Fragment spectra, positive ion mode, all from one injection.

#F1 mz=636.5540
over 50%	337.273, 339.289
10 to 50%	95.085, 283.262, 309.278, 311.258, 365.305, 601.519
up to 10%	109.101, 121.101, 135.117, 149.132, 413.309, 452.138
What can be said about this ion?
diacylglycerol; DG 18:1_18:2; C39H70O5; [M+NH4]+. RT = 22.6 min.
Peaks: 601.519 = C39H69O4+ (H2O + NH3 lost); 365.305 = C23H41O3+; 339.289 = C21H39O3+; 337.273 = C21H37O3+; 311.258 = C19H35O3+; 309.278 = C20H37O2+; 283.262 = C18H35O2+; 149.132 = C11H17+; 135.117 = C10H15+; 121.101 = C9H13+; 109.101 = C8H13+; 95.085 = C7H11+

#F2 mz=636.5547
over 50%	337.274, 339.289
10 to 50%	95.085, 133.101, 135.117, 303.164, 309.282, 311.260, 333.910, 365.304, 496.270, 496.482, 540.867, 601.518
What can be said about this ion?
Ion formula C39H74NO5+; adduct and structure open. RT = 22.8 min.
Peaks: 601.518 = C39H69O4+ (H2O + NH3 lost); 365.304 = C23H41O3+; 339.289 = C21H39O3+; 337.274 = C21H37O3+; 311.260 = C22H33N+•; 135.117 = C10H15+; 133.101 = C10H13+; 95.085 = C7H11+

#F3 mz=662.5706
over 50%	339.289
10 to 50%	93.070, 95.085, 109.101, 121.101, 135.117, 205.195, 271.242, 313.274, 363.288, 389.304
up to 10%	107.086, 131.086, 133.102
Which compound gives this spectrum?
C41H76NO5+; most likely C41H72O5 as [M+NH4]+. No structure assigned. Class: Glycerolipids. RT = 23.2 min.
Peaks: 389.304 = C25H41O3+; 363.288 = C23H39O3+; 339.289 = C21H39O3+; 313.274 = C19H37O3+; 271.242 = C20H31+; 205.195 = C15H25+; 135.117 = C10H15+; 133.102 = C10H13+; 131.086 = C10H11+; 121.101 = C9H13+; 109.101 = C8H13+; 107.086 = C8H11+; 95.085 = C7H11+; 93.070 = C7H9+

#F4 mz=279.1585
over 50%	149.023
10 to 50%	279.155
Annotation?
C16H23O4+; most likely C16H22O4 as [M+H]+. No structure assigned. RT = 23.2 min.
Peaks: 149.023 = C8H5O3+
Ranked candidates for C16H22O4 [M+H]+: Dibutyl phthalate, CCCCOC(=O)c1ccccc1C(=O)OCCCC, p=0.26; Diisobutyl phthalate, CC(C)COC(=O)c1ccccc1C(=O)OCC(C)C, p=0.07; Octyl hydrogen phthalate, CCCCCCCCOC(=O)c1ccccc1C(=O)O, p=0.06; none of these, p=0.61

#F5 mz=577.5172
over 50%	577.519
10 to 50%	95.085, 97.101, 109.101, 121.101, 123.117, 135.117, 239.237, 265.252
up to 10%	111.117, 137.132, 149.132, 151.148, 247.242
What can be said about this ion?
Ion formula C37H69O4+; adduct and structure open. Class: Glycerolipids. RT = 23.3 min.
Peaks: 577.519 = C37H69O4+ (precursor); 265.252 = C18H33O+; 247.242 = C18H31+; 239.237 = C16H31O+; 151.148 = C11H19+; 149.132 = C11H17+; 137.132 = C10H17+; 135.117 = C10H15+; 123.117 = C9H15+; 121.101 = C9H13+; 111.117 = C8H15+; 109.101 = C8H13+; 97.101 = C7H13+; 95.085 = C7H11+

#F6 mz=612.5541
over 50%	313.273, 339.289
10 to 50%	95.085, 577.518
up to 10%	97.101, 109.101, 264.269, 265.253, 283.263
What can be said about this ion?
diacylglycerol; DG 16:0_18:1; C37H70O5; [M+NH4]+. RT = 23.4 min.
Peaks: 577.518 = C37H69O4+ (H2O + NH3 lost); 339.289 = C21H39O3+; 313.273 = C19H37O3+; 283.263 = C18H35O2+; 265.253 = C18H33O+; 264.269 = C18H34N+; 109.101 = C8H13+; 97.101 = C7H13+; 95.085 = C7H11+

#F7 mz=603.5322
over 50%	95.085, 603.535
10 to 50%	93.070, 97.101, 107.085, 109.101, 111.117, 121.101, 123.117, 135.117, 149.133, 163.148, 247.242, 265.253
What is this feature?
Ion formula C39H71O4+; adduct and structure open. RT = 23.4 min.
Peaks: 603.535 = C39H71O4+ (precursor); 265.253 = C18H33O+; 247.242 = C18H31+; 163.148 = C12H19+; 149.133 = C11H17+; 135.117 = C10H15+; 123.117 = C9H15+; 121.101 = C9H13+; 111.117 = C8H15+; 109.101 = C8H13+; 107.085 = C8H11+; 97.101 = C7H13+; 95.085 = C7H11+; 93.070 = C7H9+

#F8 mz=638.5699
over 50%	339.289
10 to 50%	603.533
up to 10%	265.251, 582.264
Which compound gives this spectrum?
Head-group and chain ions give diacylglycerol: DG 18:1_18:1, C39H72O5, [M+NH4]+. Double-bond positions are not determined. RT = 23.5 min.
Peaks: 603.533 = C39H71O4+ (H2O + NH3 lost); 339.289 = C21H39O3+

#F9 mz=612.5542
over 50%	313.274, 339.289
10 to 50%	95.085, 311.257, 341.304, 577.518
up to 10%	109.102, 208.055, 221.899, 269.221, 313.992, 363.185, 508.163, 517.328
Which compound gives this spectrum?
Level 3: DG 16:0_18:1 | C37H70O5 | [M+NH4]+. RT = 23.5 min.
Peaks: 577.518 = C37H69O4+ (H2O + NH3 lost); 341.304 = C21H41O3+; 339.289 = C21H39O3+; 313.274 = C19H37O3+; 311.257 = C19H35O3+; 109.102 = C8H13+; 95.085 = C7H11+

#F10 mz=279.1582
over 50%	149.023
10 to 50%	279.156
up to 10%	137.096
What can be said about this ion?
C16H23O4+; most likely C16H22O4 as [M+H]+. No structure assigned. RT = 23.6 min.
Peaks: 279.156 = C16H23O4+ (precursor); 149.023 = C8H5O3+; 137.096 = C9H13O+
Ranked candidates for C16H22O4 [M+H]+: Dibutyl phthalate, CCCCOC(=O)c1ccccc1C(=O)OCCCC, p=0.30; Diisobutyl phthalate, CC(C)COC(=O)c1ccccc1C(=O)OCC(C)C, p=0.07; Octyl hydrogen phthalate, CCCCCCCCOC(=O)c1ccccc1C(=O)O, p=0.05; none of these, p=0.58

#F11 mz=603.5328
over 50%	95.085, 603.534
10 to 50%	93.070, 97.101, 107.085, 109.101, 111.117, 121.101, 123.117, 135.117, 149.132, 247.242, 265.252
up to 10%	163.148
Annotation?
C39H71O4+; most likely C39H72O5 as [M+H-H2O]+. No structure assigned. RT = 23.6 min.
Peaks: 603.534 = C39H71O4+ (precursor); 265.252 = C18H33O+; 247.242 = C18H31+; 163.148 = C12H19+; 149.132 = C11H17+; 135.117 = C10H15+; 123.117 = C9H15+; 121.101 = C9H13+; 111.117 = C8H15+; 109.101 = C8H13+; 107.085 = C8H11+; 97.101 = C7H13+; 95.085 = C7H11+; 93.070 = C7H9+

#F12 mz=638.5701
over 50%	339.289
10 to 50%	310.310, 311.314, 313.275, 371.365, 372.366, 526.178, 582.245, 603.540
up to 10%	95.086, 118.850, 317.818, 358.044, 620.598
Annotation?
Ion formula C39H76NO5+; adduct and structure open. Class: Glycerolipids. RT = 23.6 min.
Peaks: 339.289 = C21H39O3+; 313.275 = C19H37O3+; 310.310 = C20H40NO+; 95.086 = C7H11+

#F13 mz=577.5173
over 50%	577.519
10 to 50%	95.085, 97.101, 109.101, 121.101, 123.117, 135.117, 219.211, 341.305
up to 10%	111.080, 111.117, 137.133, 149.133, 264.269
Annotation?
Ion formula C37H69O4+; adduct and structure open. RT = 23.6 min.
Peaks: 577.519 = C37H69O4+ (precursor); 341.305 = C21H41O3+; 219.211 = C16H27+; 149.133 = C11H17+; 137.133 = C10H17+; 135.117 = C10H15+; 123.117 = C9H15+; 121.101 = C9H13+; 111.117 = C8H15+; 111.080 = C7H11O+; 109.101 = C8H13+; 97.101 = C7H13+; 95.085 = C7H11+

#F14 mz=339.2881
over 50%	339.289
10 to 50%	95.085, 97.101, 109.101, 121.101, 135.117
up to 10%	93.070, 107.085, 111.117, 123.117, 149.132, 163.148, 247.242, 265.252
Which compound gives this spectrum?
Ion formula C21H39O3+; adduct and structure open. RT = 23.7 min.
Peaks: 339.289 = C21H39O3+ (precursor); 265.252 = C18H33O+ (C3H6O2 lost); 247.242 = C18H31+ (C3H8O3 lost); 163.148 = C12H19+; 149.132 = C11H17+; 135.117 = C10H15+; 123.117 = C9H15+; 121.101 = C9H13+; 111.117 = C8H15+; 109.101 = C8H13+; 107.085 = C8H11+; 97.101 = C7H13+; 95.085 = C7H11+; 93.070 = C7H9+

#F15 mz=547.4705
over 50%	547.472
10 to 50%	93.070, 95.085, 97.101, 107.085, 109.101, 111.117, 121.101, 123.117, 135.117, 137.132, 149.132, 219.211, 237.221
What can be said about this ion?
C35H63O4+; most likely C35H64O5 as [M+H-H2O]+. No structure assigned. RT = 23.9 min.
Peaks: 547.472 = C35H63O4+ (precursor); 237.221 = C16H29O+; 219.211 = C16H27+; 149.132 = C11H17+; 137.132 = C10H17+; 135.117 = C10H15+; 123.117 = C9H15+; 121.101 = C9H13+; 111.117 = C8H15+; 109.101 = C8H13+; 107.085 = C8H11+; 97.101 = C7H13+; 95.085 = C7H11+; 93.070 = C7H9+

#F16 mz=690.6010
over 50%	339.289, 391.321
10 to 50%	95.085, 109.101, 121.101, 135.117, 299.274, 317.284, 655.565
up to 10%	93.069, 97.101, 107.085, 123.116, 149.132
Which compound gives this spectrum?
Fragments are those of a diacylglycerol. Mass fits DG 18:1_22:3, C43H76O5, as [M+NH4]+. RT = 24.0 min.
Peaks: 655.565 = C43H75O4+ (H2O + NH3 lost); 391.321 = C25H43O3+; 339.289 = C21H39O3+; 317.284 = C22H37O+; 299.274 = C22H35+; 149.132 = C11H17+; 135.117 = C10H15+; 123.116 = C9H15+; 121.101 = C9H13+; 109.101 = C8H13+; 107.085 = C8H11+; 97.101 = C7H13+; 95.085 = C7H11+; 93.069 = C7H9+

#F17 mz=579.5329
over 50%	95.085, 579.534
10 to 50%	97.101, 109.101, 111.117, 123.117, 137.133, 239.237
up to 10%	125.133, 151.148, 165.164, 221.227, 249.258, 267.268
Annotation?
Ion formula C37H71O4+; adduct and structure open. Class: Glycerolipids. RT = 24.3 min.
Peaks: 579.534 = C37H71O4+ (precursor); 267.268 = C18H35O+; 249.258 = C18H33+; 239.237 = C16H31O+; 221.227 = C16H29+; 165.164 = C12H21+; 151.148 = C11H19+; 137.133 = C10H17+; 125.133 = C9H17+; 123.117 = C9H15+; 111.117 = C8H15+; 109.101 = C8H13+; 97.101 = C7H13+; 95.085 = C7H11+

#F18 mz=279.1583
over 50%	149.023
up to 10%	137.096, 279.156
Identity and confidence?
C16H23O4+; most likely C16H22O4 as [M+H]+. No structure assigned. RT = 24.3 min.
Peaks: 279.156 = C16H23O4+ (precursor); 149.023 = C8H5O3+; 137.096 = C9H13O+
Ranked candidates for C16H22O4 [M+H]+: Dibutyl phthalate, CCCCOC(=O)c1ccccc1C(=O)OCCCC, p=0.30; Diisobutyl phthalate, CC(C)COC(=O)c1ccccc1C(=O)OCC(C)C, p=0.07; MEHP, CCCCC(CC)COC(=O)c1ccccc1C(=O)O, p=0.05; Octyl hydrogen phthalate, CCCCCCCCOC(=O)c1ccccc1C(=O)O, p=0.05; none of these, p=0.53

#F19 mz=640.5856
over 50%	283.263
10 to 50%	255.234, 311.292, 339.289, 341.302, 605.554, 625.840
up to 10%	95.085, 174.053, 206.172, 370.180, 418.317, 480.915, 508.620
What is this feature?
Tentative composition C39H78NO5+. RT = 24.4 min.
Peaks: 339.289 = C21H39O3+; 283.263 = C18H35O2+; 95.085 = C7H11+

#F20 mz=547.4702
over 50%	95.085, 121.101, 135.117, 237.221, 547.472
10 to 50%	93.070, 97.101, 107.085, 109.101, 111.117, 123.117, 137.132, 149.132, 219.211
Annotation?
Ion formula C35H63O4+; adduct and structure open. RT = 24.5 min.
Peaks: 547.472 = C35H63O4+ (precursor); 237.221 = C16H29O+; 219.211 = C16H27+; 149.132 = C11H17+; 137.132 = C10H17+; 135.117 = C10H15+; 123.117 = C9H15+; 121.101 = C9H13+; 111.117 = C8H15+; 109.101 = C8H13+; 107.085 = C8H11+; 97.101 = C7H13+; 95.085 = C7H11+; 93.070 = C7H9+

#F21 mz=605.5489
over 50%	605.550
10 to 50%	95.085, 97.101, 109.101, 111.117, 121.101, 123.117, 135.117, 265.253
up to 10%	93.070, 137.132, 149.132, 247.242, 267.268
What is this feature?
C39H73O4+; most likely C39H74O5 as [M+H-H2O]+. No structure assigned. Class: Glycerolipids. RT = 24.5 min.
Peaks: 605.550 = C39H73O4+ (precursor); 267.268 = C18H35O+; 265.253 = C18H33O+; 247.242 = C18H31+; 149.132 = C11H17+; 137.132 = C10H17+; 135.117 = C10H15+; 123.117 = C9H15+; 121.101 = C9H13+; 111.117 = C8H15+; 109.101 = C8H13+; 97.101 = C7H13+; 95.085 = C7H11+; 93.070 = C7H9+

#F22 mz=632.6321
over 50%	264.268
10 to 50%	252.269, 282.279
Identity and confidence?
Level 3: Cer 18:1;O2/24:0 | C42H83NO3 | [M+H-H2O]+. RT = 25.4 min.
Peaks: 282.279 = C18H36NO+; 264.268 = C18H34N+; 252.269 = C17H34N+

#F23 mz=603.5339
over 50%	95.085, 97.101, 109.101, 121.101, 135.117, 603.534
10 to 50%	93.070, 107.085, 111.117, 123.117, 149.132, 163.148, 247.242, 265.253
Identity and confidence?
C39H71O4+; most likely C39H72O5 as [M+H-H2O]+. No structure assigned. RT = 25.5 min.
Peaks: 603.534 = C39H71O4+ (precursor); 265.253 = C18H33O+; 247.242 = C18H31+; 163.148 = C12H19+; 149.132 = C11H17+; 135.117 = C10H15+; 123.117 = C9H15+; 121.101 = C9H13+; 111.117 = C8H15+; 109.101 = C8H13+; 107.085 = C8H11+; 97.101 = C7H13+; 95.085 = C7H11+; 93.070 = C7H9+

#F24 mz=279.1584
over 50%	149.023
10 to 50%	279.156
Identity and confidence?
C16H23O4+; most likely C16H22O4 as [M+H]+. No structure assigned. RT = 25.6 min.
Peaks: 279.156 = C16H23O4+ (precursor); 149.023 = C8H5O3+
Ranked candidates for C16H22O4 [M+H]+: Diisobutyl phthalate, CC(C)COC(=O)c1ccccc1C(=O)OCC(C)C, p=0.22; Dibutyl phthalate, CCCCOC(=O)c1ccccc1C(=O)OCCCC, p=0.07; Octyl hydrogen phthalate, CCCCCCCCOC(=O)c1ccccc1C(=O)O, p=0.07; none of these, p=0.64

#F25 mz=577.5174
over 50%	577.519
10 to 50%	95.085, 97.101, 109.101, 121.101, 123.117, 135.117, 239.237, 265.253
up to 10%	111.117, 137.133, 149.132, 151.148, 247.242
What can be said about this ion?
Ion formula C37H69O4+; adduct and structure open. RT = 25.8 min.
Peaks: 577.519 = C37H69O4+ (precursor); 265.253 = C18H33O+; 247.242 = C18H31+; 239.237 = C16H31O+; 151.148 = C11H19+; 149.132 = C11H17+; 137.133 = C10H17+; 135.117 = C10H15+; 123.117 = C9H15+; 121.101 = C9H13+; 111.117 = C8H15+; 109.101 = C8H13+; 97.101 = C7H13+; 95.085 = C7H11+

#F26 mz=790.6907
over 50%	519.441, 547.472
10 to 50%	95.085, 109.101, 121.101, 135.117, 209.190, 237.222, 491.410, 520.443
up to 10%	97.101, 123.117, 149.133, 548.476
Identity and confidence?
Lipid: TG 46:3 (C49H88O6, [M+NH4]+). Sum composition; the individual chains are not resolved. RT = 26.1 min.
Peaks: 547.472 = C35H63O4+; 519.441 = C33H59O4+; 491.410 = C31H55O4+; 237.222 = C16H29O+; 209.190 = C14H25O+; 149.133 = C11H17+; 135.117 = C10H15+; 123.117 = C9H15+; 121.101 = C9H13+; 109.101 = C8H13+; 97.101 = C7H13+; 95.085 = C7H11+

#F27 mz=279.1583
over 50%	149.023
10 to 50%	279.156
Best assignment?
C16H23O4+; most likely C16H22O4 as [M+H]+. No structure assigned. Class: Benzene and substituted derivatives. RT = 26.2 min.
Peaks: 279.156 = C16H23O4+ (precursor); 149.023 = C8H5O3+
Ranked candidates for C16H22O4 [M+H]+: Diisobutyl phthalate, CC(C)COC(=O)c1ccccc1C(=O)OCC(C)C, p=0.29; Dibutyl phthalate, CCCCOC(=O)c1ccccc1C(=O)OCCCC, p=0.07; Octyl hydrogen phthalate, CCCCCCCCOC(=O)c1ccccc1C(=O)O, p=0.07; none of these, p=0.57

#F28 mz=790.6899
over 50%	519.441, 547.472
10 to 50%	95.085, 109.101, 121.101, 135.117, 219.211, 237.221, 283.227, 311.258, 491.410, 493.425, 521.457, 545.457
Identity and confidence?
Level 3: TG 46:3 | C49H88O6 | [M+NH4]+. RT = 26.3 min.
Peaks: 547.472 = C35H63O4+; 545.457 = C35H61O4+; 521.457 = C33H61O4+; 519.441 = C33H59O4+; 493.425 = C31H57O4+; 491.410 = C31H55O4+; 311.258 = C19H35O3+; 283.227 = C17H31O3+; 237.221 = C16H29O+; 219.211 = C16H27+; 135.117 = C10H15+; 121.101 = C9H13+; 109.101 = C8H13+; 95.085 = C7H11+

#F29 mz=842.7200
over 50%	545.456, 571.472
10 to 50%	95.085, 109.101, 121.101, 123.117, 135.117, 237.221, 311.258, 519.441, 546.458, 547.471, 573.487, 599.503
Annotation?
Lipid: TG 50:5 (C53H92O6, [M+NH4]+). RT = 26.4 min.
Peaks: 599.503 = C39H67O4+; 573.487 = C37H65O4+; 571.472 = C37H63O4+; 547.471 = C35H63O4+; 545.456 = C35H61O4+; 519.441 = C33H59O4+; 311.258 = C19H35O3+; 237.221 = C16H29O+; 135.117 = C10H15+; 123.117 = C9H15+; 121.101 = C9H13+; 109.101 = C8H13+; 95.085 = C7H11+

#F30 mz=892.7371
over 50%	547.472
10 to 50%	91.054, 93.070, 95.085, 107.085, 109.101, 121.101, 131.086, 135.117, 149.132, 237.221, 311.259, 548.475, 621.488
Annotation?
Lipid: TG 54:8 (C57H94O6, [M+NH4]+). RT = 26.4 min.
Peaks: 621.488 = C41H65O4+; 547.472 = C35H63O4+; 311.259 = C19H35O3+; 237.221 = C16H29O+; 149.132 = C11H17+; 135.117 = C10H15+; 131.086 = C10H11+; 121.101 = C9H13+; 109.101 = C8H13+; 107.085 = C8H11+; 95.085 = C7H11+; 93.070 = C7H9+; 91.054 = C7H7+

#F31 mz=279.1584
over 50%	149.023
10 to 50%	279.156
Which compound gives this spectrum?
C16H23O4+; most likely C16H22O4 as [M+H]+. No structure assigned. RT = 26.5 min.
Peaks: 279.156 = C16H23O4+ (precursor); 149.023 = C8H5O3+
Ranked candidates for C16H22O4 [M+H]+: Dibutyl phthalate, CCCCOC(=O)c1ccccc1C(=O)OCCCC, p=0.29; Diisobutyl phthalate, CC(C)COC(=O)c1ccccc1C(=O)OCC(C)C, p=0.08; Octyl hydrogen phthalate, CCCCCCCCOC(=O)c1ccccc1C(=O)O, p=0.07; none of these, p=0.56

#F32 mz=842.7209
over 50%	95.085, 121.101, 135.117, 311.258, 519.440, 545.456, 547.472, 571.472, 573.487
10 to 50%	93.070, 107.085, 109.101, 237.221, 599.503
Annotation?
Lipid: TG 50:5 (C53H92O6, [M+NH4]+). Only the total of carbons and double bonds is known. RT = 26.6 min.
Peaks: 599.503 = C39H67O4+; 573.487 = C37H65O4+; 571.472 = C37H63O4+; 547.472 = C35H63O4+; 545.456 = C35H61O4+; 519.440 = C33H59O4+; 311.258 = C19H35O3+; 237.221 = C16H29O+; 135.117 = C10H15+; 121.101 = C9H13+; 109.101 = C8H13+; 107.085 = C8H11+; 95.085 = C7H11+; 93.070 = C7H9+

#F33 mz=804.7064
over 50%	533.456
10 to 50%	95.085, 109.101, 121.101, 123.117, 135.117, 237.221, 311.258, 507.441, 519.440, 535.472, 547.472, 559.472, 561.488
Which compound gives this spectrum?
Lipid: TG 47:3 (C50H90O6, [M+NH4]+). RT = 26.6 min.
Peaks: 561.488 = C36H65O4+; 559.472 = C36H63O4+; 547.472 = C35H63O4+; 535.472 = C34H63O4+; 533.456 = C34H61O4+; 519.440 = C33H59O4+; 507.441 = C32H59O4+; 311.258 = C19H35O3+; 237.221 = C16H29O+; 135.117 = C10H15+; 123.117 = C9H15+; 121.101 = C9H13+; 109.101 = C8H13+; 95.085 = C7H11+

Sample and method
Sample origin: Homo sapiens
Instrument: LTQ Orbitrap Velos
This injection: time: 48 h; extract: chloroform/methanol lipid phase (MPLEx); method: lipidomics LC-MS/MS positive mode, LTQ Orbitrap Velos; material: hepatocarcinoma cell line cells; treatment: Ebola virus infection
Dataset: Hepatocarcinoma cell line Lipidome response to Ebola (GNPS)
